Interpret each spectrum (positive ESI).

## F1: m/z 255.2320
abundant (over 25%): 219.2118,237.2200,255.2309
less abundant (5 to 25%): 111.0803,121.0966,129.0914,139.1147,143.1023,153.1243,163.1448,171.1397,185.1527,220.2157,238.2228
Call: Ion formula C16H31O2+; adduct and structure open. Estimated probability 1.00. Retention time: 6.1 min.
Annotated peaks: m/z 255.2309 C16H31O2+ (precursor); m/z 237.2200 C16H29O+ loss of H2O; m/z 219.2118 C16H27+ loss of 2 H2O; m/z 185.1527 C11H21O2+ loss of C5H10; m/z 129.0914 C7H13O2+; m/z 111.0803 C7H11O+
Ranked candidates for C16H30O2 [M+H]+: 0.06 5-hexadecanolide, CCCCCCCCCCCC1CCCC(=O)O1; 0.03 5-Dodecyldihydro-2(3H)-furanone, CCCCCCCCCCCCC1CCC(=O)O1; 0.91 none of these

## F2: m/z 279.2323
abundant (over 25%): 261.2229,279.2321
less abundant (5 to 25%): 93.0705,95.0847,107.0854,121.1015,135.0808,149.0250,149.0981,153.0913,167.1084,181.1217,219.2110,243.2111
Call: Ion formula C18H31O2+; adduct and structure open. Class: Fatty Acyls. Estimated probability 1.00. Retention time: 6.3 min.
Annotated peaks: m/z 279.2321 C18H31O2+ (precursor); m/z 261.2229 C18H29O+ loss of H2O; m/z 243.2111 C18H27+ loss of 2 H2O; m/z 219.2110 C16H27+ loss of C2H4O2; m/z 181.1217 C11H17O2+ loss of C7H14; m/z 153.0913 C9H13O2+; m/z 135.0808 C9H11O+; m/z 121.1015 C9H13+; m/z 107.0854 C8H11+; m/z 95.0847 C7H11+; m/z 93.0705 C7H9+

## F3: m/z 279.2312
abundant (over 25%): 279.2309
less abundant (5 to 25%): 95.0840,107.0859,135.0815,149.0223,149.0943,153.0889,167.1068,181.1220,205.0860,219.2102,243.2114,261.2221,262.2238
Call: Ion formula C18H31O2+; adduct and structure open. Estimated probability 1.00. Retention time: 6.3 min.
Annotated peaks: m/z 279.2309 C18H31O2+ (precursor); m/z 261.2221 C18H29O+ loss of H2O; m/z 243.2114 C18H27+ loss of 2 H2O; m/z 219.2102 C16H27+ loss of C2H4O2; m/z 181.1220 C11H17O2+ loss of C7H14; m/z 167.1068 C10H15O2+; m/z 135.0815 C9H11O+; m/z 107.0859 C8H11+; m/z 95.0840 C7H11+

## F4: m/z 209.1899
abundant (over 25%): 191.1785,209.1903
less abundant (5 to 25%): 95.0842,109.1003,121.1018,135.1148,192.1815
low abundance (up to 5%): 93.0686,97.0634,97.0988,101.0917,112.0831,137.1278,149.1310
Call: Ion formula C14H25O+; adduct and structure open. Class: Fatty Acyls. Estimated probability 1.00. Retention time: 6.6 min.
Annotated peaks: m/z 209.1903 C14H25O+ (precursor); m/z 191.1785 C14H23+ loss of H2O; m/z 149.1310 C11H17+ loss of C3H8O; m/z 121.1018 C9H13+ loss of C5H12O; m/z 109.1003 C8H13+; m/z 97.0634 C6H9O+; m/z 95.0842 C7H11+; m/z 93.0686 C7H9+

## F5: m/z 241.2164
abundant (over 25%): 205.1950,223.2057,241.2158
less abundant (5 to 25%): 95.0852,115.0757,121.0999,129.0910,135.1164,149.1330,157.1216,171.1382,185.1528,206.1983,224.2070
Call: Likely formula C15H28O2 ([M+H]+, ion C15H29O2+). Estimated probability 0.94. Retention time: 6.9 min.
Annotated peaks: m/z 241.2158 C15H29O2+ (precursor); m/z 223.2057 C15H27O+ loss of H2O; m/z 205.1950 C15H25+ loss of 2 H2O; m/z 185.1528 C11H21O2+ loss of C4H8; m/z 171.1382 C10H19O2+ loss of C5H10; m/z 157.1216 C9H17O2+ loss of C6H12; m/z 129.0910 C7H13O2+; m/z 121.0999 C9H13+; m/z 115.0757 C6H11O2+; m/z 95.0852 C7H11+

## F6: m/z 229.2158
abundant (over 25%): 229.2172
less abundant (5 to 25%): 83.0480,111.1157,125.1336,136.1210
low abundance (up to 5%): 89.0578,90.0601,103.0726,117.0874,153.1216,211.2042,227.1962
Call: Likely formula C14H28O2 ([M+H]+, ion C14H29O2+). Estimated probability 0.95. Retention time: 6.9 min.
Annotated peaks: m/z 229.2172 C14H29O2+ (precursor); m/z 211.2042 C14H27O+ loss of H2O; m/z 125.1336 C9H17+; m/z 111.1157 C8H15+; m/z 83.0480 C5H7O+
Ranked candidates for C14H28O2 [M+H]+: 0.26 Ethyl dodecanoate, CCCCCCCCCCCC(=O)OCC; 0.08 Dodecyl acetate, CCCCCCCCCCCCOC(C)=O; 0.04 Methyl tridecanoate, CCCCCCCCCCCCC(=O)OC; 0.62 none of these

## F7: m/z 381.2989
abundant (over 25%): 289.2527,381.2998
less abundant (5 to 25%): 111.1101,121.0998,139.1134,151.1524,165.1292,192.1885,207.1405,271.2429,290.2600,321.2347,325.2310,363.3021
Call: Ion formula C23H41O4+; adduct and structure open. Estimated probability 0.97. Retention time: 7.0 min.
Annotated peaks: m/z 381.2998 C23H41O4+ (precursor); m/z 289.2527 C20H33O+ loss of C3H8O3; m/z 271.2429 C20H31+; m/z 121.0998 C9H13+

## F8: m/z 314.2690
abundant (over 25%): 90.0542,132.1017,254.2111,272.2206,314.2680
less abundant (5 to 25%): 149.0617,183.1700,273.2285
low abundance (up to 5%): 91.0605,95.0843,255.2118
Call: Likely formula C18H35NO3 ([M+H]+, ion C18H36NO3+). Class: Carboxylic acids and derivatives. Estimated probability 0.98. Retention time: 7.0 min.
Annotated peaks: m/z 314.2680 C18H36NO3+ (precursor); m/z 272.2206 C15H30NO3+ loss of C3H6; m/z 254.2111 C15H28NO2+ loss of C3H8O; m/z 132.1017 C6H14NO2+; m/z 95.0843 C7H11+; m/z 90.0542 C3H8NO2+
Ranked candidates for C18H35NO3 [M+H]+: 0.16 propan-2-yl 2-[dodecanoyl(methyl)amino]acetate, CCCCCCCCCCCC(=O)N(C)CC(=O)OC(C)C; 0.84 none of these

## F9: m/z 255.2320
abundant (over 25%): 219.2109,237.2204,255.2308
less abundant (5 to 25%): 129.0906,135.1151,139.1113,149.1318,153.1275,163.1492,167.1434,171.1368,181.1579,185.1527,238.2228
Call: Likely formula C16H30O2 ([M+H]+, ion C16H31O2+). Estimated probability 0.99. Retention time: 7.2 min.
Annotated peaks: m/z 255.2308 C16H31O2+ (precursor); m/z 237.2204 C16H29O+ loss of H2O; m/z 219.2109 C16H27+ loss of 2 H2O; m/z 185.1527 C11H21O2+ loss of C5H10; m/z 181.1579 C12H21O+ loss of C4H10O; m/z 171.1368 C10H19O2+ loss of C6H12; m/z 167.1434 C11H19O+ loss of C5H12O; m/z 153.1275 C10H17O+; m/z 139.1113 C9H15O+; m/z 129.0906 C7H13O2+

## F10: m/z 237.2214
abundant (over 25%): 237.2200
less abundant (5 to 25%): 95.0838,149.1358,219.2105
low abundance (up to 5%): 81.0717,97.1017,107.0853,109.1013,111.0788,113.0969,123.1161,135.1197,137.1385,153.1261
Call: Ion formula C16H29O+; adduct and structure open. Possibly formed in the source. Estimated probability 1.00. Retention time: 7.2 min.
Annotated peaks: m/z 237.2200 C16H29O+ (precursor); m/z 219.2105 C16H27+ loss of H2O; m/z 153.1261 C10H17O+ loss of C6H12; m/z 123.1161 C9H15+; m/z 113.0969 C7H13O+; m/z 109.1013 C8H13+; m/z 107.0853 C8H11+; m/z 97.1017 C7H13+

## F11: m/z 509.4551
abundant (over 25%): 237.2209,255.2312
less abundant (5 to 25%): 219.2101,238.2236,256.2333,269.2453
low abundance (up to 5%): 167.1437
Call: Ion formula C32H61O4+; adduct and structure open. Estimated probability 1.00. Retention time: 7.2 min.
Annotated peaks: m/z 269.2453 C17H33O2+; m/z 255.2312 C16H31O2+; m/z 237.2209 C16H29O+; m/z 219.2101 C16H27+; m/z 167.1437 C11H19O+

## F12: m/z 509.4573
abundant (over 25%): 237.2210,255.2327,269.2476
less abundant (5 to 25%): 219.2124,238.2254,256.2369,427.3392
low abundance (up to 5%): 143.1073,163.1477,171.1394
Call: Ion formula C32H61O4+; adduct and structure open. Estimated probability 1.00. Retention time: 7.2 min.
Annotated peaks: m/z 269.2476 C17H33O2+; m/z 255.2327 C16H31O2+; m/z 237.2210 C16H29O+; m/z 163.1477 C12H19+; m/z 143.1073 C8H15O2+

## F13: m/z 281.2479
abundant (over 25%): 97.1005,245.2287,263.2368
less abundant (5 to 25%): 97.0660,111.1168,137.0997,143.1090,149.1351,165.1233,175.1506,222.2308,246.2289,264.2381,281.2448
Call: Ion formula C18H33O2+; adduct and structure open. Estimated probability 1.00. Retention time: 7.4 min.
Annotated peaks: m/z 281.2448 C18H33O2+ (precursor); m/z 263.2368 C18H31O+ loss of H2O; m/z 111.1168 C8H15+; m/z 97.1005 C7H13+

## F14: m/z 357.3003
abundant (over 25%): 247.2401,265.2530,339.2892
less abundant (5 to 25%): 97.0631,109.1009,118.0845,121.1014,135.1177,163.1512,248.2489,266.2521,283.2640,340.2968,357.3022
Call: C21H40O4, [M+H]+: MG 18:1 or an isomer (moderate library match). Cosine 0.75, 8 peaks. Retention time: 7.4 min.
Annotated peaks: m/z 357.3022 C21H41O4+ (precursor); m/z 339.2892 C21H39O3+ loss of H2O; m/z 283.2640 C18H35O2+ loss of C3H6O2; m/z 265.2530 C18H33O+ loss of C3H8O3; m/z 247.2401 C18H31+; m/z 135.1177 C10H15+; m/z 121.1014 C9H13+; m/z 109.1009 C8H13+

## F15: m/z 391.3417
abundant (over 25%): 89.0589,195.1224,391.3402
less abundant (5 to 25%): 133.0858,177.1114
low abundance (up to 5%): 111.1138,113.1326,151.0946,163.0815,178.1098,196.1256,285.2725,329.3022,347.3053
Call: Likely formula C22H46O5 ([M+H]+, ion C22H47O5+). Class: Organooxygen compounds. Estimated probability 0.96. Retention time: 7.4 min.
Annotated peaks: m/z 391.3402 C22H47O5+ (precursor); m/z 329.3022 C20H41O3+ loss of C2H6O2; m/z 195.1224 C8H19O5+; m/z 113.1326 C8H17+
Ranked candidates for C22H46O5 [M+H]+: 0.48 2-[2-[2-(2-tetradecoxyethoxy)ethoxy]ethoxy]ethanol, CCCCCCCCCCCCCCOCCOCCOCCOCCO; 0.52 none of these

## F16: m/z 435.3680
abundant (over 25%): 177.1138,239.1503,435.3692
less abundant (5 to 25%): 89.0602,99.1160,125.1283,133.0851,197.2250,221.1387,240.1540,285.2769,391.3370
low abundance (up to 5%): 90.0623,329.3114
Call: Likely formula C24H50O6 ([M+H]+, ion C24H51O6+). Class: Organooxygen compounds. Estimated probability 0.94. Retention time: 7.4 min.
Annotated peaks: m/z 435.3692 C24H51O6+ (precursor); m/z 285.2769 C18H37O2+; m/z 239.1503 C10H23O6+; m/z 197.2250 C14H29+; m/z 99.1160 C7H15+
Ranked candidates for C24H50O6 [M+H]+: 0.47 CCCCCCCCCCCCCCOCCOCCOCCOCCOCCO; 0.53 none of these

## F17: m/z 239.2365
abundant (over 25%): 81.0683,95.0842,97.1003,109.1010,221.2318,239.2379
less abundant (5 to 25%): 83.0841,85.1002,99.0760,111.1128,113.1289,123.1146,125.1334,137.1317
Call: Ion formula C16H31O+; adduct and structure open. Estimated probability 1.00. Retention time: 7.7 min.
Annotated peaks: m/z 239.2379 C16H31O+ (precursor); m/z 137.1317 C10H17+; m/z 125.1334 C9H17+; m/z 109.1010 C8H13+; m/z 97.1003 C7H13+; m/z 95.0842 C7H11+; m/z 85.1002 C6H13+; m/z 83.0841 C6H11+

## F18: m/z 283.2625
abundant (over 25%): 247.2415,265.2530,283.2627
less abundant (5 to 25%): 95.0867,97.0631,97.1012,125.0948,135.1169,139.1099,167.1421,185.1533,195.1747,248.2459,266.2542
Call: Ion formula C18H35O2+; adduct and structure open. Estimated probability 1.00. Retention time: 7.8 min.
Annotated peaks: m/z 283.2627 C18H35O2+ (precursor); m/z 265.2530 C18H33O+ loss of H2O; m/z 247.2415 C18H31+ loss of 2 H2O; m/z 195.1747 C13H23O+ loss of C5H12O; m/z 185.1533 C11H21O2+ loss of C7H14; m/z 167.1421 C11H19O+; m/z 135.1169 C10H15+; m/z 125.0948 C8H13O+; m/z 97.1012 C7H13+; m/z 95.0867 C7H11+

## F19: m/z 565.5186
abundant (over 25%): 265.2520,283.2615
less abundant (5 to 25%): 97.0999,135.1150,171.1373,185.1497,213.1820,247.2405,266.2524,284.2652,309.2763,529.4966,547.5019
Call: Ion formula C36H69O4+; adduct and structure open. Class: Fatty Acyls. Estimated probability 1.00. Retention time: 7.8 min.
Annotated peaks: m/z 529.4966 C36H65O2+ loss of 2 H2O; m/z 309.2763 C20H37O2+; m/z 283.2615 C18H35O2+; m/z 265.2520 C18H33O+; m/z 247.2405 C18H31+; m/z 171.1373 C10H19O2+; m/z 97.0999 C7H13+

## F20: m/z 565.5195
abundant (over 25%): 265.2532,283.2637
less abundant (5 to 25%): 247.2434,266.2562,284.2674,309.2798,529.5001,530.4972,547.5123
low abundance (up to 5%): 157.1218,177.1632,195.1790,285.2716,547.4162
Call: Ion formula C36H69O4+; adduct and structure open. Class: Fatty Acyls. Estimated probability 1.00. Retention time: 7.8 min.
Annotated peaks: m/z 529.5001 C36H65O2+ loss of 2 H2O; m/z 309.2798 C20H37O2+; m/z 283.2637 C18H35O2+; m/z 265.2532 C18H33O+; m/z 247.2434 C18H31+; m/z 177.1632 C13H21+; m/z 157.1218 C9H17O2+

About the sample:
Organism or sample type: Homo sapiens
Instrument: maXis
Preparation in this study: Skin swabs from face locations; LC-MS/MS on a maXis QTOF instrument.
Treatment: Colgate facial cleanser
Time: day 14, 24 hours after use
Material: facial skin swab
Study: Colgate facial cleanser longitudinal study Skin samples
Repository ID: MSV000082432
